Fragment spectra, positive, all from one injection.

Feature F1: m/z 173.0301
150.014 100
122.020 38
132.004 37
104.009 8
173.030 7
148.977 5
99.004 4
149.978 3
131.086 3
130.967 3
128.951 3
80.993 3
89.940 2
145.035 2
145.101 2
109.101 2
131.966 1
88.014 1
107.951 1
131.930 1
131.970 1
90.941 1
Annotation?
Unknown. Observed at 10.0 min.

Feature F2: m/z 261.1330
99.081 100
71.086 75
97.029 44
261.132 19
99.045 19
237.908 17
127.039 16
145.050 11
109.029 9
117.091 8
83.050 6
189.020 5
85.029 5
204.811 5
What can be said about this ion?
Composition C12H21O6+; not identified further. (p = 1.00). Observed at 10.0 min.
Peak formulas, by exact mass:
- 261.132 = C12H21O6+ (precursor)
- 145.050 = C6H9O4+
- 127.039 = C6H7O3+
- 117.091 = C6H13O2+
- 109.029 = C6H5O2+
- 99.081 = C6H11O+
- 99.045 = C5H7O2+
- 97.029 = C5H5O2+
- 85.029 = C4H5O2+
- 83.050 = C5H7O+
- 71.086 = C5H11+

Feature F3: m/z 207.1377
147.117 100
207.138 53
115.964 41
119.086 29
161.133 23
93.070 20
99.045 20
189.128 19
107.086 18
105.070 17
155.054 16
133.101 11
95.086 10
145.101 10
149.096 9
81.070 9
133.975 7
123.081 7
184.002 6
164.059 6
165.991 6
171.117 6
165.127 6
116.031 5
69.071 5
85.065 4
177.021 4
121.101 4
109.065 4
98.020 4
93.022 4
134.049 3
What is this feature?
Composition C13H19O2+; not identified further. (p = 1.00). Observed at 10.0 min.
Peak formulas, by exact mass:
- 207.138 = C13H19O2+ (precursor)
- 189.128 = C13H17O+
- 171.117 = C13H15+
- 165.127 = C11H17O+
- 161.133 = C12H17+
- 149.096 = C10H13O+
- 147.117 = C11H15+
- 145.101 = C11H13+
- 133.101 = C10H13+
- 123.081 = C8H11O+
- 119.086 = C9H11+
- 107.086 = C8H11+
- 105.070 = C8H9+
- 99.045 = C5H7O2+
- 95.086 = C7H11+
- 93.070 = C7H9+
- 85.065 = C5H9O+
- 81.070 = C6H9+
- 69.071 = C5H9+

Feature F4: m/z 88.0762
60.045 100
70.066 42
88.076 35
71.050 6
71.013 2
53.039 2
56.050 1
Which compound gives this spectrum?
Ion C4H10NO+, likely [M+H]+ of C4H9NO; structure open. (p = 0.90). Observed at 10.1 min.
Ranked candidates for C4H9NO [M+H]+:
- N-ethylacetamide, CCNC(C)=O, p=0.43
- 3-methylazetidin-2-ol, CC1CNC1O, p=0.06
- 1-methylazetidin-2-ol, CN1CCC1O, p=0.06
- 2-methylazetidin-2-ol, CC1(O)CCN1, p=0.04
- not listed, p=0.41
Peak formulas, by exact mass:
- 88.076 = C4H10NO+ (precursor)
- 71.050 = C4H7O+
- 70.066 = C4H8N+
- 60.045 = C2H6NO+

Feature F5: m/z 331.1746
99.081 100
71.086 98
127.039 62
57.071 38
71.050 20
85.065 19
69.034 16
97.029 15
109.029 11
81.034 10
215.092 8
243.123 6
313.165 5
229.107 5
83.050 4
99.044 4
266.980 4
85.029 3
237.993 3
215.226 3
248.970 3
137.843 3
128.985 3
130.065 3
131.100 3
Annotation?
Composition C16H27O7+; not identified further. (p = 1.00). Observed at 10.1 min.
Peak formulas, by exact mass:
- 313.165 = C16H25O6+
- 243.123 = C12H19O5+
- 229.107 = C11H17O5+
- 215.092 = C10H15O5+
- 127.039 = C6H7O3+
- 109.029 = C6H5O2+
- 99.081 = C6H11O+
- 97.029 = C5H5O2+
- 85.065 = C5H9O+
- 83.050 = C5H7O+
- 81.034 = C5H5O+
- 71.086 = C5H11+
- 71.050 = C4H7O+
- 69.034 = C4H5O+
- 57.071 = C4H9+

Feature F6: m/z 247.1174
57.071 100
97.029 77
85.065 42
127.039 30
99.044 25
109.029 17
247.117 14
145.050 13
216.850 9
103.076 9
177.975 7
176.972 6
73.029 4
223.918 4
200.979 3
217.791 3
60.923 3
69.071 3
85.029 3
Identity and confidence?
Composition C11H19O6+; not identified further. (p = 1.00). Observed at 10.1 min.
Peak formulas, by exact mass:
- 247.117 = C11H19O6+ (precursor)
- 145.050 = C6H9O4+
- 127.039 = C6H7O3+
- 109.029 = C6H5O2+
- 103.076 = C5H11O2+
- 99.044 = C5H7O2+
- 97.029 = C5H5O2+
- 85.065 = C5H9O+
- 57.071 = C4H9+

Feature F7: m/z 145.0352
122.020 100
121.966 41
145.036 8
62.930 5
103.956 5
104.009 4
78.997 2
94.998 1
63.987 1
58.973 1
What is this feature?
No confident match or formula. Observed at 10.1 min.

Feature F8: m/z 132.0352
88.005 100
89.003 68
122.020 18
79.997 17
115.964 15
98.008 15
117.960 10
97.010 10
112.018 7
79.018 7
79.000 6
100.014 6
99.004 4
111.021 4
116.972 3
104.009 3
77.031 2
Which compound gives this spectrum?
No annotation. Observed at 10.1 min.

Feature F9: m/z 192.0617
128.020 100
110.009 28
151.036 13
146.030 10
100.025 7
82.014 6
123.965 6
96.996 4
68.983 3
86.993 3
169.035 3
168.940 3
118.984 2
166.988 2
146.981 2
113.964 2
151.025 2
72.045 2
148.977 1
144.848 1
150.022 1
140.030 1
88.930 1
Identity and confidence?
Not annotated. Observed at 10.1 min.

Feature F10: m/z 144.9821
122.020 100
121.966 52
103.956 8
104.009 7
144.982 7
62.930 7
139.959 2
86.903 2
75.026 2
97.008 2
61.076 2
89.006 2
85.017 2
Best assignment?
No confident match or formula. Observed at 10.1 min.

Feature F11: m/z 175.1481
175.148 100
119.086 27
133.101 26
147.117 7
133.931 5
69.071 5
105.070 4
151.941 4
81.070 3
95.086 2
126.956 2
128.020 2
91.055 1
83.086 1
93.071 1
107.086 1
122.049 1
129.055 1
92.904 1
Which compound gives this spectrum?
Composition C13H19+; not identified further. (p = 1.00). Observed at 10.1 min.
Peak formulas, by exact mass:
- 175.148 = C13H19+ (precursor)
- 147.117 = C11H15+
- 133.101 = C10H13+
- 119.086 = C9H11+
- 105.070 = C8H9+
- 95.086 = C7H11+
- 93.071 = C7H9+
- 91.055 = C7H7+
- 83.086 = C6H11+
- 81.070 = C6H9+
- 69.071 = C5H9+

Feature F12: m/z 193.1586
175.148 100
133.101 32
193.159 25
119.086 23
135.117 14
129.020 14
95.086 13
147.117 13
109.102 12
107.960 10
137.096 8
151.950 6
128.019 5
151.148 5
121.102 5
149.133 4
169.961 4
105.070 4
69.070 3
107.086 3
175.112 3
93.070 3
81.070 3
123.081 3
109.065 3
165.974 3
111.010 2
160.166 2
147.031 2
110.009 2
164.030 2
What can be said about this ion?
Composition C13H21O+; not identified further. (p = 1.00). Observed at 10.1 min.
Peak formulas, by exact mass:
- 193.159 = C13H21O+ (precursor)
- 175.148 = C13H19+
- 151.148 = C11H19+
- 149.133 = C11H17+
- 147.117 = C11H15+
- 137.096 = C9H13O+
- 135.117 = C10H15+
- 133.101 = C10H13+
- 121.102 = C9H13+
- 119.086 = C9H11+
- 109.102 = C8H13+
- 95.086 = C7H11+

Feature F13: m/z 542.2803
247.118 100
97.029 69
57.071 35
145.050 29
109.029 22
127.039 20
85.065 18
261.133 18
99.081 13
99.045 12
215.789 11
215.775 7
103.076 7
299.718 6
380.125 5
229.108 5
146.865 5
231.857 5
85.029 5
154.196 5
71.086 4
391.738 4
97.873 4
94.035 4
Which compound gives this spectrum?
Ion C23H44NO13+, likely [M+NH4]+ of C23H40O13; structure open. (p = 1.00). Observed at 10.1 min.
Ranked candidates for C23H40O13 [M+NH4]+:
- CCC(C)CC(=O)OC1C(CO)OC(OC2(CO)OC(CO)C(O)C2O)C(OC(=O)C(C)CC)C1O, p=0.16
- CCC(C)CC(=O)OC1C(OC2(CO)OC(CO)C(O)C2O)OC(CO)C(OC(=O)C(C)CC)C1O, p=0.07
- CCCCCC(=O)OCC1OC(OC2OC(COC(=O)CCCC)C(O)C(O)C2O)C(O)C(O)C1O, p=0.05
- not listed, p=0.72
Peak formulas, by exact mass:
- 261.133 = C12H21O6+
- 247.118 = C11H19O6+
- 229.108 = C11H17O5+
- 145.050 = C6H9O4+
- 127.039 = C6H7O3+
- 109.029 = C6H5O2+
- 103.076 = C5H11O2+
- 99.081 = C6H11O+
- 99.045 = C5H7O2+
- 97.029 = C5H5O2+
- 85.065 = C5H9O+
- 85.029 = C4H5O2+
- 71.086 = C5H11+
- 57.071 = C4H9+

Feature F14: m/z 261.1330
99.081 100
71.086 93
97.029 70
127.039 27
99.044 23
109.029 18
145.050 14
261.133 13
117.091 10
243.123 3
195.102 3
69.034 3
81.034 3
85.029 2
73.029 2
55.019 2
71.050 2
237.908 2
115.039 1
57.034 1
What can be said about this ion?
Composition C12H21O6+; not identified further. (p = 1.00) Co-elutes with F13, which gives this ion as a fragment: possibly formed in the source. Observed at 10.2 min.
Peak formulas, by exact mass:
- 261.133 = C12H21O6+ (precursor)
- 145.050 = C6H9O4+
- 127.039 = C6H7O3+
- 117.091 = C6H13O2+
- 109.029 = C6H5O2+
- 99.081 = C6H11O+
- 99.044 = C5H7O2+
- 97.029 = C5H5O2+
- 71.086 = C5H11+

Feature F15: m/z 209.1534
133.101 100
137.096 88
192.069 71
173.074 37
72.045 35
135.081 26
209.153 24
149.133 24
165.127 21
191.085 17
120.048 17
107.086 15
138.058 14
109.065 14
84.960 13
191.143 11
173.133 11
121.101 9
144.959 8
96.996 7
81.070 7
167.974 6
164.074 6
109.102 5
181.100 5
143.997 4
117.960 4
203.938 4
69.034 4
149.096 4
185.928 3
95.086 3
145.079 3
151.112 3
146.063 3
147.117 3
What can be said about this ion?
Composition C13H21O2+; not identified further. (p = 1.00). Observed at 10.2 min.
Ranked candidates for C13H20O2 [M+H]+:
- CC(=O)C=CC12OC1(C)CCCC2(C)C, p=0.25
- CC1=CC(=O)CC(C)(C)C1C=CC(C)O, p=0.11
- 3,5,5-trimethyl-4-(3-oxobutyl)cyclohex-2-en-1-one, CC(=O)CCC1C(C)=CC(=O)CC1(C)C, p=0.06
- CC1=CC(=O)CC(C)(C)C1=CCC(C)O, p=0.05
- not listed, p=0.53
Peak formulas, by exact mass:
- 209.153 = C13H21O2+ (precursor)
- 191.143 = C13H19O+
- 173.133 = C13H17+
- 165.127 = C11H17O+
- 149.133 = C11H17+
- 137.096 = C9H13O+
- 135.081 = C9H11O+
- 133.101 = C10H13+
- 121.101 = C9H13+
- 109.102 = C8H13+
- 109.065 = C7H9O+
- 107.086 = C8H11+
- 81.070 = C6H9+

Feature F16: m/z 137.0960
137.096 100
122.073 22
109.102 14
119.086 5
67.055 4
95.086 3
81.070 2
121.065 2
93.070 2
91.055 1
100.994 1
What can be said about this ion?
Composition C9H13O+; not identified further. (p = 1.00). Observed at 10.2 min.
Peak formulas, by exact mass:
- 137.096 = C9H13O+ (precursor)
- 122.073 = C8H10O+•
- 121.065 = C8H9O+
- 119.086 = C9H11+
- 109.102 = C8H13+
- 95.086 = C7H11+
- 93.070 = C7H9+
- 91.055 = C7H7+
- 81.070 = C6H9+
- 67.055 = C5H7+

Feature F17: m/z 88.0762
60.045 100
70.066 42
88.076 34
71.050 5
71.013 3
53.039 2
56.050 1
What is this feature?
Ion C4H10NO+, likely [M+H]+ of C4H9NO; structure open. (p = 0.90). Observed at 10.2 min.
Ranked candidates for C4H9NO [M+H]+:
- N-ethylacetamide, CCNC(C)=O, p=0.43
- 3-methylazetidin-2-ol, CC1CNC1O, p=0.06
- 1-methylazetidin-2-ol, CN1CCC1O, p=0.06
- 2-methylazetidin-2-ol, CC1(O)CCN1, p=0.04
- not listed, p=0.41
Peak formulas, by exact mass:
- 88.076 = C4H10NO+ (precursor)
- 71.050 = C4H7O+
- 70.066 = C4H8N+
- 60.045 = C2H6NO+

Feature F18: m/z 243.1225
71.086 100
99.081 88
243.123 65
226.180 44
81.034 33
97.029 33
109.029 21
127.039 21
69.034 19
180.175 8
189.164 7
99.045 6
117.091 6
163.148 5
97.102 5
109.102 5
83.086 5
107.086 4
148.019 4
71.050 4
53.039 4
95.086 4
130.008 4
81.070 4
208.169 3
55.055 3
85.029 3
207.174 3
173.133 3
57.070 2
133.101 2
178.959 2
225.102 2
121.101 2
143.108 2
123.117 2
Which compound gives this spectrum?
Composition C12H19O5+; not identified further. (p = 1.00). Observed at 10.2 min.
Peak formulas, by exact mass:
- 243.123 = C12H19O5+ (precursor)
- 127.039 = C6H7O3+
- 117.091 = C6H13O2+
- 109.102 = C8H13+
- 109.029 = C6H5O2+
- 107.086 = C8H11+
- 99.081 = C6H11O+
- 99.045 = C5H7O2+
- 97.102 = C7H13+
- 97.029 = C5H5O2+
- 83.086 = C6H11+
- 81.034 = C5H5O+
- 71.086 = C5H11+
- 69.034 = C4H5O+

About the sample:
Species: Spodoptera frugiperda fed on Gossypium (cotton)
Mass spectrometer: Q Exactive
Preparation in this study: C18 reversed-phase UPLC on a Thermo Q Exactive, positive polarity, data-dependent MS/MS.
Sample: method: C18 reversed phase UPLC, positive mode, Q Exactive; material: larval faeces
Dataset: Massive Cotton pos gutcontent faeces
